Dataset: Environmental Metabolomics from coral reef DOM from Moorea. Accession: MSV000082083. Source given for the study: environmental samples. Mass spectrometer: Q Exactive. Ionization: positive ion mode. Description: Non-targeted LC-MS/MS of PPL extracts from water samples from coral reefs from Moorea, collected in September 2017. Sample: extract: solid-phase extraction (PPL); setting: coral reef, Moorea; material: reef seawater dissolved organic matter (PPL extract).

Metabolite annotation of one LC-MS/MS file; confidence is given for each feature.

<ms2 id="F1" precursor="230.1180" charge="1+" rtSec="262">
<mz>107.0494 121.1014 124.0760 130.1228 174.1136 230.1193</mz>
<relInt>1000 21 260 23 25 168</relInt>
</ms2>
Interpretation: The ion is C14H16NO2+. Confidence 1.00.
Peak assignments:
  107.0494 = C7H7O+
  124.0760 = C7H10NO+
  230.1193 = C14H16NO2+ (precursor)

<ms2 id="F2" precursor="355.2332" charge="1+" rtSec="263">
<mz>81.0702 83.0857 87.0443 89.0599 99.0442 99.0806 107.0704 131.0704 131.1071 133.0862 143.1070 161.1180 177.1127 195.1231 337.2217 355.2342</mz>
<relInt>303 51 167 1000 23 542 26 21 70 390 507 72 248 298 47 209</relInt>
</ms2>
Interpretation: Likely formula C16H34O8 ([M+H]+, ion C16H35O8+). Likely class: Organooxygen compounds. Confidence 0.97.
Peak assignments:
  81.0702 = C6H9+
  83.0857 = C6H11+
  87.0443 = C4H7O2+
  89.0599 = C4H9O2+
  99.0806 = C6H11O+
  131.1071 = C7H15O2+
  133.0862 = C6H13O3+
  143.1070 = C8H15O2+
  161.1180 = C8H17O3+
  177.1127 = C8H17O4+
  195.1231 = C8H19O5+
  337.2217 = C16H33O7+
  355.2342 = C16H35O8+ (precursor)
Chance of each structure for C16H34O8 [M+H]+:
  CCC(CO)(COCCOCCO)COCCOCCOCCO (in silico) 15%
  other 85%

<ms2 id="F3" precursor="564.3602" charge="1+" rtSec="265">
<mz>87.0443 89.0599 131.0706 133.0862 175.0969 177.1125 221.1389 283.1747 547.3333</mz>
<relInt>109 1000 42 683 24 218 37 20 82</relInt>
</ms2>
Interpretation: dodecaethylene glycol, C24H50O13, [M+NH4]+, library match (level 2). SMILES OCCOCCOCCOCCOCCOCCOCCOCCOCCOCCOCCOCCO No standard was run, so an isomer is possible. (Organooxygen compounds).
Peak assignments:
  87.0443 = C4H7O2+
  89.0599 = C4H9O2+ from *CCOCCO
  131.0706 = C6H11O3+
  133.0862 = C6H13O3+ from *CCOCCOCCO
  175.0969 = C8H15O4+
  177.1125 = C8H17O4+ from *CCOCCOCCOCCO
  221.1389 = C10H21O5+ from *CCOCCOCCOCCOCCO
  547.3333 = C24H51O13+

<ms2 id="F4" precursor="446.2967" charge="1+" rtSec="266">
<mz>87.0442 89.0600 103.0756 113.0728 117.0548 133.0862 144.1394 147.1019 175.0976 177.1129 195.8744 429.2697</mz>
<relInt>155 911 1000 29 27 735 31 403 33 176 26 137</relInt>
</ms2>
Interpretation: Likely formula C19H40O10 ([M+NH4]+, ion C19H44NO10+). Likely class: Organooxygen compounds. Confidence 0.98.
Peak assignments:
  87.0442 = C4H7O2+
  89.0600 = C4H9O2+
  103.0756 = C5H11O2+
  133.0862 = C6H13O3+
  147.1019 = C7H15O3+
  177.1129 = C8H17O4+
  429.2697 = C19H41O10+
Chance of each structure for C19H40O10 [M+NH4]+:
  nonaethylene glycol monomethyl ether, COCCOCCOCCOCCOCCOCCOCCOCCOCCO 50%
  other 50%

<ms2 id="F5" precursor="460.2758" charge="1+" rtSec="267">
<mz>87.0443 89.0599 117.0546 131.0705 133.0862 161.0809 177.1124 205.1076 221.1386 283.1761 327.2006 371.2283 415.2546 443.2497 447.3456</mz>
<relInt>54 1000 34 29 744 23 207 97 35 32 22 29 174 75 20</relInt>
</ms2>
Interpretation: Likely formula C19H38O11 ([M+NH4]+, ion C19H42NO11+). Likely class: Carboxylic acids and derivatives. Confidence 0.94.
Peak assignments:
  87.0443 = C4H7O2+
  89.0599 = C4H9O2+
  133.0862 = C6H13O3+
  177.1124 = C8H17O4+
  205.1076 = C9H17O5+
  415.2546 = C18H39O10+
  443.2497 = C19H39O11+
Chance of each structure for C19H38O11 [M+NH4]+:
  O=COCCOCCOCCOCCOCCOCCOCCOCCOCCO (in silico) 18%
  O=C(O)CCOCCOCCOCCOCCOCCOCCOCCOCCO 12%
  other 70%

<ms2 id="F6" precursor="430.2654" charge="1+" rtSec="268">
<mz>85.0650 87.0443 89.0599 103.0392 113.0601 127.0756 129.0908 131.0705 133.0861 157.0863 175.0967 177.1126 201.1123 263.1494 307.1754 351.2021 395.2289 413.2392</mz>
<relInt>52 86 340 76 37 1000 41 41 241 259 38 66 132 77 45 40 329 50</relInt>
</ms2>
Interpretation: Likely formula C18H36O10 ([M+NH4]+, ion C18H40NO10+). Confidence 0.97.
Peak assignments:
  85.0650 = C5H9O+
  87.0443 = C4H7O2+
  89.0599 = C4H9O2+
  103.0392 = C4H7O3+
  127.0756 = C7H11O2+
  129.0908 = C7H13O2+
  131.0705 = C6H11O3+
  133.0861 = C6H13O3+
  157.0863 = C8H13O3+
  177.1126 = C8H17O4+
  201.1123 = C10H17O4+
  395.2289 = C18H35O9+
  413.2392 = C18H37O10+

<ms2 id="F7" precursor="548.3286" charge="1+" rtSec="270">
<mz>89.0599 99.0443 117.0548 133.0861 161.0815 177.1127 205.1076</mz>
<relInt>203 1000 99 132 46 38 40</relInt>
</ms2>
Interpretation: Likely formula C23H46O13 ([M+NH4]+, ion C23H50NO13+). Confidence 0.96.
Peak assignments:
  89.0599 = C4H9O2+
  99.0443 = C5H7O2+
  117.0548 = C5H9O3+
  133.0861 = C6H13O3+
  161.0815 = C7H13O4+
  205.1076 = C9H17O5+
Chance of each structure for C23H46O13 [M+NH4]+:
  O=C(O)CCOCCOCCOCCOCCOCCOCCOCCOCCOCCOCCO 13%
  O=C(CCOCCOCCOCCOCCOCCOCCOCCOCCOCCO)OCCO (in silico) 8%
  other 79%

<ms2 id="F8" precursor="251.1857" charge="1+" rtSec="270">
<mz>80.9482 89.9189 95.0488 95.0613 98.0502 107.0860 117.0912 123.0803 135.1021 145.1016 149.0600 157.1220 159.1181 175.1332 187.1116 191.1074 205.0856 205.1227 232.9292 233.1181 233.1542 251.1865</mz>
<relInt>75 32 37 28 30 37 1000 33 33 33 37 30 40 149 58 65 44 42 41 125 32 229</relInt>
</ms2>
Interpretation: Likely formula C12H26O5 ([M+H]+, ion C12H27O5+). Likely class: Organooxygen compounds. Confidence 0.95.
Peak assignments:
  117.0912 = C6H13O2+
  175.1332 = C9H19O3+
  251.1865 = C12H27O5+ (precursor)
Chance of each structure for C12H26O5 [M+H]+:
  Tetrapropylene glycol, CC(O)COC(C)COC(C)COC(C)CO 16%
  3-[3-[3-(3-hydroxypropoxy)propoxy]propoxy]propan-1-ol, OCCCOCCCOCCCOCCCO 7%
  CC(O)COC(C)COCC(C)OCC(C)O 6%
  CC(O)COCC(C)OC(C)COCC(C)O 4%
  other 67%

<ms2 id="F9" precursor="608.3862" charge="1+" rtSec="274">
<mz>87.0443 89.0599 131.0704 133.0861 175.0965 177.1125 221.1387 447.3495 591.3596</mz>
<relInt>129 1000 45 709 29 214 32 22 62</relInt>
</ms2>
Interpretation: Formula C26H54O14, ion [M+NH4]+. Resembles HO-PEG13-OH (OCCOCCOCCOCCOCCOCCOCCOCCOCCOCCOCCOCCOCCO) but not peak for peak; possibly an isomer.
Peak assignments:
  87.0443 = C4H7O2+
  89.0599 = C4H9O2+
  133.0861 = C6H13O3+
  177.1125 = C8H17O4+
  221.1387 = C10H21O5+

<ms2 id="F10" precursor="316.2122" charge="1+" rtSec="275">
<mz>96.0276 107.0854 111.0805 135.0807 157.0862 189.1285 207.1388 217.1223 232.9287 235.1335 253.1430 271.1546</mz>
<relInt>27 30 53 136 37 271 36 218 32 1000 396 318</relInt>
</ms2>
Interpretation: Likely formula C16H26O5 ([M+NH4]+, ion C16H30NO5+). Confidence 0.75.
Peak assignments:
  111.0805 = C7H11O+
  135.0807 = C9H11O+
  189.1285 = C13H17O+
  217.1223 = C14H17O2+
  235.1335 = C14H19O3+
  253.1430 = C14H21O4+
  271.1546 = C14H23O5+
Chance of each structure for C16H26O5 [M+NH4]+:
  7-(1-ethoxycarbonyl-2-oxocyclohexyl)heptanoic acid, CCOC(=O)C1(CCCCCCC(=O)O)CCCCC1=O 25%
  8-(1-ethoxycarbonyl-2-oxocyclopentyl)octanoic acid, CCOC(=O)C1(CCCCCCCC(=O)O)CCCC1=O 6%
  CCOC1OC(=O)C(C)C2CCC(C)C3CCCOOC132 4%
  other 65%

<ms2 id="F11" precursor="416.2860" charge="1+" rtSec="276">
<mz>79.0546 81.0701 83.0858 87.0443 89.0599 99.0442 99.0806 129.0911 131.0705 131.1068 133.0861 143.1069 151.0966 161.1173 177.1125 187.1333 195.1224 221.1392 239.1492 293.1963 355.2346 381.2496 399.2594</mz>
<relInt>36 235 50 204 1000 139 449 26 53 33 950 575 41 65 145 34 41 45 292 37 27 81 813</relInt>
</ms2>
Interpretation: Likely formula C18H38O9 ([M+NH4]+, ion C18H42NO9+). Confidence 0.98.
Peak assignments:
  81.0701 = C6H9+
  83.0858 = C6H11+
  87.0443 = C4H7O2+
  89.0599 = C4H9O2+
  99.0442 = C5H7O2+
  99.0806 = C6H11O+
  131.0705 = C6H11O3+
  133.0861 = C6H13O3+
  143.1069 = C8H15O2+
  151.0966 = C6H15O4+
  161.1173 = C8H17O3+
  177.1125 = C8H17O4+
  195.1224 = C8H19O5+
  221.1392 = C10H21O5+
  239.1492 = C10H23O6+
  381.2496 = C18H37O8+
  399.2594 = C18H39O9+

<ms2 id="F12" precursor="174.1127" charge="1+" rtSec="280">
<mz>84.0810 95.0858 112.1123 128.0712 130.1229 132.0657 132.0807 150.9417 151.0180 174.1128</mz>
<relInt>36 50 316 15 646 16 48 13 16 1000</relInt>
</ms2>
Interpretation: The ion is C8H16NO3+. May be an in-source fragment. Confidence 1.00.
Peak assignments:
  84.0810 = C5H10N+
  95.0858 = C7H11+
  112.1123 = C7H14N+
  130.1229 = C7H16NO+
  174.1128 = C8H16NO3+ (precursor)
